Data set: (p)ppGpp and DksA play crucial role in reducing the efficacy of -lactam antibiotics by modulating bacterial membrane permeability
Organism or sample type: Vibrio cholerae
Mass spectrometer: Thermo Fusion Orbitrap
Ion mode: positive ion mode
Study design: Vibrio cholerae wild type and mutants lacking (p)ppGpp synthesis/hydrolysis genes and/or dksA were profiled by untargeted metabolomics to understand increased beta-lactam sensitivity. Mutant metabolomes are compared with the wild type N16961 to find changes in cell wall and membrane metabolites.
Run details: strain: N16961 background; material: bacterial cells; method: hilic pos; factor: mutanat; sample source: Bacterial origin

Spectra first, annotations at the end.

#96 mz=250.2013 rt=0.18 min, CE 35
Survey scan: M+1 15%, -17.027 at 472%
57.0339,"100" <C3H5O+>|59.0496,"41" <C3H7O+>|62.0913,"8"|147.8175,"7"|233.1759,"7" <C12H25O4+ (NH3 lost)>
#105 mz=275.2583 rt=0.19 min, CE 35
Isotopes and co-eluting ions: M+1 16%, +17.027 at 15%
57.0703,"35" <C4H9+>|59.0496,"100" <C3H7O+>|68.9415,"3"|69.0702,"6" <C5H9+>|71.0860,"64" <C5H11+>|85.1017,"54" <C6H13+>|94.0920,"3"|117.0914,"8" <C6H13O2+>|126.9168,"3"|229.8831,"3"
#106 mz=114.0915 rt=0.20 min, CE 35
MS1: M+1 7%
55.0182,"1" <C3H3O+ (C3H9N lost)>|55.0545,"4" <C4H7+ (C2H5NO lost)>|60.0525,"1"|68.0498,"2" <C4H6N+ (C2H6O lost)>|69.0703,"12" <C5H9+ (CH3NO lost)>|79.0547,"11" <C6H7+ (H2O + NH3 lost)>|95.0494,"2"|96.0812,"7" <C6H10N+ (H2O lost)>|97.0651,"3" <C6H9O+ (NH3 lost)>|110.8529,"1"|114.0919,"100" <C6H12NO+ precursor>
#114 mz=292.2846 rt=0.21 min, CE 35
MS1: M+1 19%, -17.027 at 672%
57.0338,"4"|57.0703,"52" <C4H9+>|59.0496,"100" <C3H7O+>|61.0647,"3"|69.0704,"3"|71.0860,"54" <C5H11+>|85.1017,"38" <C6H13+>|108.9148,"3"|112.8962,"6"|114.8934,"5"|117.0918,"16" <C6H13O2+>|135.1019,"7" <C6H15O3+>|137.0901,"3"|161.2086,"3"
#153 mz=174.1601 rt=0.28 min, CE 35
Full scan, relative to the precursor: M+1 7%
96.1251,"16"|100.0762,"100" <C5H10NO+ (C3H10N2 lost)>|174.1610,"18" <C8H20N3O+ precursor>
#157 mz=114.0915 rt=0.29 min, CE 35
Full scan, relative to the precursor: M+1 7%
55.0545,"5" <C4H7+ (C2H5NO lost)>|67.0545,"1" <C5H7+ (CH5NO lost)>|68.0498,"2" <C4H6N+ (C2H6O lost)>|69.0703,"12" <C5H9+ (CH3NO lost)>|79.0547,"15" <C6H7+ (H2O + NH3 lost)>|86.0968,"2" <C5H12N+ (CO lost)>|87.9260,"1"|96.0814,"7" <C6H10N+ (H2O lost)>|97.0652,"2" <C6H9O+ (NH3 lost)>|114.0919,"100" <C6H12NO+ precursor>
#171 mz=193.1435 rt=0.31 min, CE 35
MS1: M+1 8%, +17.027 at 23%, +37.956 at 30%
57.0339,"5" <C3H5O+>|59.0496,"100" <C3H7O+>|149.9669,"6"|149.9789,"6"|149.9915,"7"|149.9976,"6"|150.0040,"6"
#207 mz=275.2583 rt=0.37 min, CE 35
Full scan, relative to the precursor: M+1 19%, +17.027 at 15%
57.0703,"34" <C4H9+>|59.0495,"100" <C3H7O+>|68.0431,"3"|69.0703,"6" <C5H9+>|71.0860,"61" <C5H11+>|85.1017,"48" <C6H13+>|117.0915,"4"|122.8312,"3"|125.9462,"3"|216.0411,"3"
#208 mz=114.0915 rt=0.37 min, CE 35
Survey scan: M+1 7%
55.0181,"2" <C3H3O+ (C3H9N lost)>|55.0544,"6" <C4H7+ (C2H5NO lost)>|67.0545,"1" <C5H7+ (CH5NO lost)>|68.0498,"2" <C4H6N+ (C2H6O lost)>|69.0703,"13" <C5H9+ (CH3NO lost)>|72.0812,"2" <C4H10N+ (C2H2O lost)>|77.0387,"2"|79.0547,"14" <C6H7+ (H2O + NH3 lost)>|86.0969,"2" <C5H12N+ (CO lost)>|96.0813,"8" <C6H10N+ (H2O lost)>|97.0651,"3" <C6H9O+ (NH3 lost)>|114.0919,"100" <C6H12NO+ precursor>
#211 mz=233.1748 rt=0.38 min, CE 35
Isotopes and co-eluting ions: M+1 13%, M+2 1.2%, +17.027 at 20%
57.0338,"100" <C3H5O+>|58.9702,"8"|59.0495,"47" <C3H7O+>|81.0703,"10" <C6H9+>|94.0351,"8"|175.9043,"8"|183.0202,"7"
#216 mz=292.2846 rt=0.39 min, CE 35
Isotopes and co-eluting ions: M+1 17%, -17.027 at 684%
57.0338,"3"|57.0352,"3"|57.0703,"48" <C4H9+>|59.0495,"100" <C3H7O+>|69.0701,"4"|71.0860,"44" <C5H11+>|81.0448,"3"|85.1017,"43" <C6H13+>|99.1172,"3"|112.8963,"5"|117.0916,"13" <C6H13O2+>|135.1021,"7" <C6H15O3+>|274.9454,"3"
#221 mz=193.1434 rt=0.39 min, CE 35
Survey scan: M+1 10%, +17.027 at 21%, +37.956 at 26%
59.0495,"100" <C3H7O+>|102.0967,"4"|113.8454,"6"|117.9905,"5"|126.1233,"5"
#258 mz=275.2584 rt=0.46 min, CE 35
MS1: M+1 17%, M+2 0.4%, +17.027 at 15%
57.0703,"35" <C4H9+>|59.0496,"100" <C3H7O+>|69.0702,"6" <C5H9+>|71.0860,"67" <C5H11+>|83.0859,"6" <C6H11+>|85.1017,"58" <C6H13+>|94.9299,"4"|97.1016,"4"|117.0914,"7" <C6H13O2+>
#259 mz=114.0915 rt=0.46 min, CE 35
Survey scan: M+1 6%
55.0181,"3" <C3H3O+ (C3H9N lost)>|55.0545,"6" <C4H7+ (C2H5NO lost)>|69.0703,"13" <C5H9+ (CH3NO lost)>|79.0547,"12" <C6H7+ (H2O + NH3 lost)>|96.0810,"6" <C6H10N+ (H2O lost)>|96.0842,"1"|97.0651,"3" <C6H9O+ (NH3 lost)>|114.0919,"100" <C6H12NO+ precursor>
#260 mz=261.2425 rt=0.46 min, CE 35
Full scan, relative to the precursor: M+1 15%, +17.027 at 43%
57.0702,"42" <C4H9+>|59.0495,"100" <C3H7O+>|71.0859,"25" <C5H11+>|74.0855,"4"|85.1016,"15" <C6H13+>|103.0758,"33" <C5H11O2+>|112.8962,"99"|116.0929,"5"
#267 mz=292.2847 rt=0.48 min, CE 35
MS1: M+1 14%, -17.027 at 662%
57.0338,"4"|57.0703,"52" <C4H9+>|59.0495,"100" <C3H7O+>|71.0860,"54" <C5H11+>|80.9392,"3"|83.0859,"4"|85.1016,"46" <C6H13+>|99.1170,"5" <C7H15+>|112.8965,"4"|114.8932,"3"|117.0916,"14" <C6H13O2+>|135.1017,"4" <C6H15O3+>|204.8041,"3"|238.1684,"3"|260.0453,"3"|271.7151,"3"
#270 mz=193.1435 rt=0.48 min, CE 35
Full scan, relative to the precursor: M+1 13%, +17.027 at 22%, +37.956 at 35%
59.0496,"100" <C3H7O+>|89.0474,"5"|133.1498,"5"|177.8868,"6"
#296 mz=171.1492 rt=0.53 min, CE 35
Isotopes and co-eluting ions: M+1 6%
55.0545,"22" <C4H7+>|72.0449,"100" <C3H6NO+ (C6H13N lost)>|89.0712,"25" <C3H9N2O+ (C6H10 lost)>|112.8963,"24"|149.1121,"14"|171.1499,"28" <C9H19N2O+ precursor>
#298 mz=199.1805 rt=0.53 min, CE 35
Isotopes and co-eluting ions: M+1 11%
74.0968,"100" <C4H12N+>|100.0761,"19" <C5H10NO+ (C6H13N lost)>|118.0329,"15"|177.1176,"14"|199.1808,"27" <C11H23N2O+ precursor>
#299 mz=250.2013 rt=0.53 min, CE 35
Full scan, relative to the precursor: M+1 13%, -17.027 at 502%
57.0339,"100" <C3H5O+>|59.0496,"36" <C3H7O+>|93.9976,"6"|115.0758,"8" <C6H11O2+>|157.1226,"7" <C9H17O2+ (C3H11NO2 lost)>|246.2101,"7"

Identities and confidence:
96 (250.2013): Composition C12H28NO4+; not identified further.
105 (275.2583): C16H35O3+; most likely C16H34O3 as [M+H]+. No structure assigned.
Chance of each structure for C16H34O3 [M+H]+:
  0.11 1-(1-decoxypropan-2-yloxy)propan-2-ol, CCCCCCCCCCOCC(C)OCC(C)O
  0.08 CC(C)CCCC(C)CCOCC(C)OCC(C)O (in silico)
  0.81 none of these
106 (114.0915): Composition C6H12NO+; not identified further. Confidence 1.00.
114 (292.2846): C16H38NO3+; most likely C16H34O3 as [M+NH4]+. No structure assigned.
153 (174.1601): Composition C8H20N3O+; not identified further. Confidence 0.96.
157 (114.0915): Composition C6H12NO+; not identified further. Confidence 1.00.
171 (193.1435): C9H21O4+; most likely C9H20O4 as [M+H]+. No structure assigned. Confidence 0.95.
Chance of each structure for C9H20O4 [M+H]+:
  0.06 2-[2-(2-hydroxypropoxy)propoxy]propan-1-ol, CC(O)COC(C)COC(C)CO
  0.06 1-[2-(2-hydroxypropoxy)propoxy]propan-2-ol, CC(O)COCC(C)OCC(C)O
  0.88 none of these
207 (275.2583): C16H35O3+; most likely C16H34O3 as [M+H]+. No structure assigned. Confidence 0.99.
Chance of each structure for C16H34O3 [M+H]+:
  0.11 1-(1-decoxypropan-2-yloxy)propan-2-ol, CCCCCCCCCCOCC(C)OCC(C)O
  0.08 CC(C)CCCC(C)CCOCC(C)OCC(C)O (in silico)
  0.81 none of these
208 (114.0915): Composition C6H12NO+; not identified further. Confidence 1.00.
211 (233.1748): Composition C12H25O4+; not identified further.
Chance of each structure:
  0.05 C=CCOCC(C)OCC(C)OCC(C)O as [M+H]+
  0.05 Tetrapropylene glycol, CC(O)COC(C)COC(C)COC(C)CO as [M+H-H2O]+
  0.90 none of these
216 (292.2846): C16H38NO3+; most likely C16H34O3 as [M+NH4]+. No structure assigned. Confidence 0.95.
221 (193.1434): Composition C9H21O4+; not identified further. Confidence 0.97.
258 (275.2584): C16H35O3+; most likely C16H34O3 as [M+H]+. No structure assigned.
Chance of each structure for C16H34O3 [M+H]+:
  0.11 1-(1-decoxypropan-2-yloxy)propan-2-ol, CCCCCCCCCCOCC(C)OCC(C)O
  0.08 CC(C)CCCC(C)CCOCC(C)OCC(C)O (in silico)
  0.81 none of these
259 (114.0915): Composition C6H12NO+; not identified further. Confidence 1.00.
260 (261.2425): C15H33O3+; most likely C15H32O3 as [M+H]+. No structure assigned.
Chance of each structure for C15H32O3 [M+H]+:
  0.45 1-[2-(2-methoxyethoxy)ethoxy]decane, CCCCCCCCCCOCCOCCOC
  0.55 none of these
267 (292.2847): C16H38NO3+; most likely C16H34O3 as [M+NH4]+. No structure assigned. Confidence 0.95.
270 (193.1435): Composition C9H21O4+; not identified further. Confidence 0.97.
296 (171.1492): C9H19N2O+; most likely C9H18N2O as [M+H]+. No structure assigned. Confidence 0.95.
Chance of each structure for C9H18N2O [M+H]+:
  0.20 3-Cyclohexyl-1,1-dimethylurea, CN(C)C(=O)NC1CCCCC1
  0.80 none of these
298 (199.1805): C11H23N2O+; most likely C11H22N2O as [M+H]+. No structure assigned. Likely class: Organic carbonic acids and derivatives.
Chance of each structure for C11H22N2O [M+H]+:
  0.40 3-cyclohexyl-1,1-diethylurea, CCN(CC)C(=O)NC1CCCCC1
  0.60 none of these
299 (250.2013): Best ion formula, uncertain: C12H28NO4+. Confidence 0.67.
